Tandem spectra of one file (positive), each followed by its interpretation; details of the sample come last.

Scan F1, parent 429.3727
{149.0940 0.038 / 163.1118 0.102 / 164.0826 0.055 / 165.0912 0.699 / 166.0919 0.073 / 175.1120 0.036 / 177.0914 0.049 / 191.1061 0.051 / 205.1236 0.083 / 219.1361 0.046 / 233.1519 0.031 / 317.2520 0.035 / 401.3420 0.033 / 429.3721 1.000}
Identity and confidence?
Composition C29H49O2+; not identified further. Likely class: Prenol lipids. It comes off at 9.3 min.
Peak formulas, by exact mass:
m/z 429.3721 C29H49O2+ precursor
m/z 401.3420 C27H45O2+ (loss of C2H4)
m/z 233.1519 C15H21O2+
m/z 219.1361 C14H19O2+
m/z 191.1061 C12H15O2+
m/z 177.0914 C11H13O2+
m/z 175.1120 C12H15O+
m/z 165.0912 C10H13O2+
m/z 163.1118 C11H15O+
Candidates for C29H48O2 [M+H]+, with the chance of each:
Cc1c(C)c2c(c(C)c1O)CCC(C)(C=CCC(C)CCCC(C)CCCC(C)C)O2, p=26%
other, p=74%

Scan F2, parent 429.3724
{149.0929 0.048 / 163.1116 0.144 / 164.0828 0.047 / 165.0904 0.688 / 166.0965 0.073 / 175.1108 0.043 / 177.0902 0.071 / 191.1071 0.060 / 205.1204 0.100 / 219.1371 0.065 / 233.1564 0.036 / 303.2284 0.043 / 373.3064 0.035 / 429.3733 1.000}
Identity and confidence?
Composition C29H49O2+; not identified further. Likely class: Prenol lipids. It comes off at 9.3 min.
Peak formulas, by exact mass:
m/z 429.3733 C29H49O2+ precursor
m/z 373.3064 C25H41O2+ (loss of C4H8)
m/z 219.1371 C14H19O2+
m/z 205.1204 C13H17O2+
m/z 191.1071 C12H15O2+
m/z 177.0902 C11H13O2+
m/z 175.1108 C12H15O+
m/z 165.0904 C10H13O2+
m/z 163.1116 C11H15O+

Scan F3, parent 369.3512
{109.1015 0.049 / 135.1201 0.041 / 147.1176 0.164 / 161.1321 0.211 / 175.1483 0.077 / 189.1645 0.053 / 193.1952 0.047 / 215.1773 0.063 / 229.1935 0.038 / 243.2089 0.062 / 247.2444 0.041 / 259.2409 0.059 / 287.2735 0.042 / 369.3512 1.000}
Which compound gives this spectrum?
Composition C27H45+; not identified further. Likely class: Steroids and steroid derivatives. It comes off at 9.2 min.
Peak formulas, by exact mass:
m/z 369.3512 C27H45+ precursor
m/z 287.2735 C21H35+ (loss of C6H10)
m/z 259.2409 C19H31+
m/z 243.2089 C18H27+
m/z 229.1935 C17H25+
m/z 215.1773 C16H23+
m/z 193.1952 C14H25+
m/z 175.1483 C13H19+
m/z 161.1321 C12H17+
m/z 109.1015 C8H13+
Candidates, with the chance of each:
Cholesterol, CC(C)CCCC(C)C1CCC2C3CC=C4CC(O)CCC4(C)C3CCC12C as [M+H-H2O]+, p=27%
5-beta-cholestan-3-beta,6-beta-diol, CC(C)CCCC(C)C1CCC2C3CC(O)C4CC(O)CCC4(C)C3CCC12C as [M+H-2H2O]+, p=16%
CCCCCCC(C)C1CCC2C3CC=C4CC(O)CCC4(C)C3CCC12C as [M+H-H2O]+, p=9%
CC(C)CCCC(C)C1CCC2C3CCC4CC(O)CC(O)C4(C)C3CCC12C as [M+H-2H2O]+, p=6%
CC(C)CCCC(C)C1CCC2C3CC=C4CCCC(O)C4(C)C3CCC12C as [M+H-H2O]+, p=4%
other, p=38%

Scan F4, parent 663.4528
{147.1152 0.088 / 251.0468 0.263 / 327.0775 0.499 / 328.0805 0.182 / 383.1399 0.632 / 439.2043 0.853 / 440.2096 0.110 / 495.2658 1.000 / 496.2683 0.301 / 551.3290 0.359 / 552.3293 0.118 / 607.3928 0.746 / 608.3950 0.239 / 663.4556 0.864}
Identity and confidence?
Tentative: Tris(2,4-di-tert-butylphenyl)phosphate (C42H63O4P, [M+H]+), CC(C)(C)c1ccc(OP(=O)(Oc2ccc(C(C)(C)C)cc2C(C)(C)C)Oc2ccc(C(C)(C)C)cc2C(C)(C)C)c(C(C)(C)C)c1, or a close isomer. Class: Organic phosphoric acids and derivatives. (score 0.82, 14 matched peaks). It comes off at 9.9 min.
Peak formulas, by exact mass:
m/z 663.4556 C42H64O4P+ precursor
m/z 607.3928 C38H56O4P+ (loss of C4H8)
m/z 551.3290 C34H48O4P+
m/z 495.2658 C30H40O4P+
m/z 439.2043 C26H32O4P+
m/z 383.1399 C22H24O4P+

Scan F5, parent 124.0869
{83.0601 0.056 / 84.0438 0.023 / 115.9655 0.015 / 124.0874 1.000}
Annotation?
Composition C6H10N3+; not identified further. It comes off at 8.6 min.
Peak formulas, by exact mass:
m/z 124.0874 C6H10N3+ precursor
m/z 83.0601 C4H7N2+ (loss of C2H3N)

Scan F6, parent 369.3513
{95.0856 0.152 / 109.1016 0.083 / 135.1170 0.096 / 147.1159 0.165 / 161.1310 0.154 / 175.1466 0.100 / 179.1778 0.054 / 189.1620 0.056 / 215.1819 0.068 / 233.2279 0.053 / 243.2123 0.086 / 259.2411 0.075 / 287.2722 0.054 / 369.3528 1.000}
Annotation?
Composition C27H45+; not identified further. Likely class: Steroids and steroid derivatives. It comes off at 9.2 min.
Peak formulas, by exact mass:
m/z 369.3528 C27H45+ precursor
m/z 287.2722 C21H35+ (loss of C6H10)
m/z 259.2411 C19H31+
m/z 189.1620 C14H21+
m/z 179.1778 C13H23+
m/z 175.1466 C13H19+
m/z 161.1310 C12H17+
m/z 147.1159 C11H15+
m/z 135.1170 C10H15+
m/z 109.1016 C8H13+
m/z 95.0856 C7H11+

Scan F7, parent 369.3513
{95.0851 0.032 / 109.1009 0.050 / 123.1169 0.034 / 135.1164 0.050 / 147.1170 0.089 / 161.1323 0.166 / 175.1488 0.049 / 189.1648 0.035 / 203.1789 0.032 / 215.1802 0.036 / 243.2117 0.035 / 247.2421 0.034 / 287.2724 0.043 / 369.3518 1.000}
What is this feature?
Composition C27H45+; not identified further. Likely class: Steroids and steroid derivatives. It comes off at 9.2 min.
Peak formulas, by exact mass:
m/z 369.3518 C27H45+ precursor
m/z 287.2724 C21H35+ (loss of C6H10)
m/z 247.2421 C18H31+
m/z 203.1789 C15H23+
m/z 161.1323 C12H17+
m/z 147.1170 C11H15+
m/z 135.1164 C10H15+
m/z 123.1169 C9H15+
m/z 109.1009 C8H13+
m/z 95.0851 C7H11+

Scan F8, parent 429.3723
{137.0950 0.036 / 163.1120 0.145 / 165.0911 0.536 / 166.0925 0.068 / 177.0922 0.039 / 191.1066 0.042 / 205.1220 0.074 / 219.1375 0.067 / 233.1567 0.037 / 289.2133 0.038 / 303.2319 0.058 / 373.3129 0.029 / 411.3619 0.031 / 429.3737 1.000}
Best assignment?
Best ion formula, uncertain: C29H49O2+. Likely class: Prenol lipids. It comes off at 9.3 min.
Peak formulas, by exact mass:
m/z 429.3737 C29H49O2+ precursor
m/z 411.3619 C29H47O+ (loss of H2O)
m/z 303.2319 C20H31O2+
m/z 289.2133 C19H29O2+
m/z 219.1375 C14H19O2+
m/z 205.1220 C13H17O2+
m/z 191.1066 C12H15O2+
m/z 165.0911 C10H13O2+
m/z 163.1120 C11H15O+
m/z 137.0950 C9H13O+

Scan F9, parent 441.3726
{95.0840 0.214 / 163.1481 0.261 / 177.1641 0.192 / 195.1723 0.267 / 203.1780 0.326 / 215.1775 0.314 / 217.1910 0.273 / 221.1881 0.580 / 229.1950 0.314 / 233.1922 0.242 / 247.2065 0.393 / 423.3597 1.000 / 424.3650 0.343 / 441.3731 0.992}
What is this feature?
Composition C30H49O2+; not identified further. Likely class: Prenol lipids. It comes off at 5.6 min.
Peak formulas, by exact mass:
m/z 441.3731 C30H49O2+ precursor
m/z 423.3597 C30H47O+ (loss of H2O)
m/z 229.1950 C17H25+
m/z 221.1881 C15H25O+
m/z 215.1775 C16H23+
m/z 203.1780 C15H23+
m/z 177.1641 C13H21+
m/z 163.1481 C12H19+

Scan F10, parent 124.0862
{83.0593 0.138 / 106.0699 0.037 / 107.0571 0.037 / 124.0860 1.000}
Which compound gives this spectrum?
Composition C6H10N3+; not identified further. It comes off at 9.0 min.
Peak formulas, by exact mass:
m/z 124.0860 C6H10N3+ precursor
m/z 83.0593 C4H7N2+ (loss of C2H3N)

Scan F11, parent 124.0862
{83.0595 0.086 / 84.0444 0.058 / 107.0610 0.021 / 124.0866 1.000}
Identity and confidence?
Composition C6H10N3+; not identified further. Likely class: Diazines. It comes off at 8.7 min.
Peak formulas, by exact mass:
m/z 124.0866 C6H10N3+ precursor
m/z 107.0610 C6H7N2+ (loss of NH3)
m/z 83.0595 C4H7N2+ (loss of C2H3N)

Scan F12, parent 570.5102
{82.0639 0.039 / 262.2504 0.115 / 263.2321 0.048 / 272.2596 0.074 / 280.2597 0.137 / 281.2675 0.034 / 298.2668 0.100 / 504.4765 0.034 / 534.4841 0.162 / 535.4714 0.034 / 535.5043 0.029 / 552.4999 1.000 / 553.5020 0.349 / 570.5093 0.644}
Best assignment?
Likely formula C34H67NO5 ([M+H]+, ion C34H68NO5+). Likely class: Sphingolipids. It comes off at 8.4 min.
Peak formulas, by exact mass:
m/z 570.5093 C34H68NO5+ precursor
m/z 552.4999 C34H66NO4+ (loss of H2O)
m/z 534.4841 C34H64NO3+ (loss of 2 H2O)
m/z 262.2504 C18H32N+

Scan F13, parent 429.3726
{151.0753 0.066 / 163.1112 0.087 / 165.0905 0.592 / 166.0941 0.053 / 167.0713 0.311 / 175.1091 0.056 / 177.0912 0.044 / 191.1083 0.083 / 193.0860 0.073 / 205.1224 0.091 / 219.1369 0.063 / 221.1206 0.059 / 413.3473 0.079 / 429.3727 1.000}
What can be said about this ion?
Composition C29H49O2+; not identified further. It comes off at 8.8 min.
Peak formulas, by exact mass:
m/z 429.3727 C29H49O2+ precursor
m/z 219.1369 C14H19O2+
m/z 205.1224 C13H17O2+
m/z 177.0912 C11H13O2+
m/z 165.0905 C10H13O2+
m/z 163.1112 C11H15O+
m/z 151.0753 C9H11O2+

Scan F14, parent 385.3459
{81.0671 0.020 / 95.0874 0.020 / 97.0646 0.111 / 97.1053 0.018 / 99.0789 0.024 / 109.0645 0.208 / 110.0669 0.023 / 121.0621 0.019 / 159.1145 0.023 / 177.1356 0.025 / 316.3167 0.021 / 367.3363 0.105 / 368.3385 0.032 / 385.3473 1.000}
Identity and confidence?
Composition C27H45O+; not identified further. Likely class: Steroids and steroid derivatives. It comes off at 9.0 min.
Peak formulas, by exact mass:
m/z 385.3473 C27H45O+ precursor
m/z 367.3363 C27H43+ (loss of H2O)
m/z 109.0645 C7H9O+
m/z 97.0646 C6H9O+
Candidates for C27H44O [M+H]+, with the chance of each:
CCC1C2CCC3=CC(=O)CCC3(C)C2CCC1(C)C(C)CCCC=C(C)C, p=6%
CCCCCCCCC1CCC2C3CCC4=CC(=O)CCC4(C)C3CCC12C, p=5%
other, p=89%

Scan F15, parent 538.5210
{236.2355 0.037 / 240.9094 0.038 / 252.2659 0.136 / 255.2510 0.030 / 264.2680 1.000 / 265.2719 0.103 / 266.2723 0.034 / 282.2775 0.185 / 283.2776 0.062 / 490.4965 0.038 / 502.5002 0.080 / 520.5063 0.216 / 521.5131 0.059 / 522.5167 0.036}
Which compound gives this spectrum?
Head-group and chain ions give ceramide: Cer 18:1;O2/16:0, C34H67NO3, [M+H]+. Double-bond positions are not determined. It comes off at 9.5 min.
Peak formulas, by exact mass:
m/z 520.5063 C34H66NO2+ (loss of H2O)
m/z 282.2775 C18H36NO+
m/z 264.2680 C18H34N+

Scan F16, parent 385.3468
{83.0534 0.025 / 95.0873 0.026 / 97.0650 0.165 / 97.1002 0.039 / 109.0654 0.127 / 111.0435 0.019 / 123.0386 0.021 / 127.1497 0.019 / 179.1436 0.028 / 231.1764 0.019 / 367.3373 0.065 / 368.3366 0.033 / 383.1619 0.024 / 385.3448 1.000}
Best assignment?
Composition C27H45O+; not identified further. Likely class: Steroids and steroid derivatives. It comes off at 9.0 min.
Peak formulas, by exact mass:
m/z 385.3448 C27H45O+ precursor
m/z 109.0654 C7H9O+
m/z 97.1002 C7H13+
m/z 97.0650 C6H9O+

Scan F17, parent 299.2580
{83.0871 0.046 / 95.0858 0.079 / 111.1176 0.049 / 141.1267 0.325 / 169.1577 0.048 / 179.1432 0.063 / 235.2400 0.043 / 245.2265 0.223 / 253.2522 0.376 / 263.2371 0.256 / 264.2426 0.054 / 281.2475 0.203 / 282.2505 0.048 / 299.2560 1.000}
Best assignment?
Composition C18H35O3+; not identified further. It comes off at 5.6 min.
Peak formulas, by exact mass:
m/z 299.2560 C18H35O3+ precursor
m/z 281.2475 C18H33O2+ (loss of H2O)
m/z 263.2371 C18H31O+ (loss of 2 H2O)
m/z 253.2522 C17H33O+ (loss of CH2O2)
m/z 245.2265 C18H29+ (loss of 3 H2O)
m/z 235.2400 C17H31+ (loss of CH2O2 + H2O)
m/z 169.1577 C11H21O+
m/z 141.1267 C9H17O+
m/z 95.0858 C7H11+

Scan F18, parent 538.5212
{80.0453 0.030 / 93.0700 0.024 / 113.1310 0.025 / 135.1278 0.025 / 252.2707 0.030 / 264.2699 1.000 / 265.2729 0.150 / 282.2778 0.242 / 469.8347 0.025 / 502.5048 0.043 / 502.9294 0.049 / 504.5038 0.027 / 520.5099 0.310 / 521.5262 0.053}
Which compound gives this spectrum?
Fragments are those of a ceramide. Mass fits Cer 18:1;O2/16:0, C34H67NO3, as [M+H]+. It comes off at 9.6 min.
Peak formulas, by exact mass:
m/z 520.5099 C34H66NO2+ (loss of H2O)
m/z 282.2778 C18H36NO+

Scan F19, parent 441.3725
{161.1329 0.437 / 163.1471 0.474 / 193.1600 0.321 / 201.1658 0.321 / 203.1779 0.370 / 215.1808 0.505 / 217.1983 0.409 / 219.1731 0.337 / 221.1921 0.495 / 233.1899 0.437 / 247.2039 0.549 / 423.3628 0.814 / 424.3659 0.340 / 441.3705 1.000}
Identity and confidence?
Composition C30H49O2+; not identified further. Likely class: Prenol lipids. It comes off at 5.6 min.
Peak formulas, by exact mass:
m/z 441.3705 C30H49O2+ precursor
m/z 423.3628 C30H47O+ (loss of H2O)
m/z 247.2039 C17H27O+
m/z 233.1899 C16H25O+
m/z 219.1731 C15H23O+
m/z 203.1779 C15H23+
m/z 163.1471 C12H19+
m/z 161.1329 C12H17+

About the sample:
Sample origin: Homo sapiens
MS platform: maXis
This injection: clinical group: healthy; material: feces; extract: methanol-water (1:1); method: reverse phase C18, ESI positive, maXis II
Dataset: twin study
Repository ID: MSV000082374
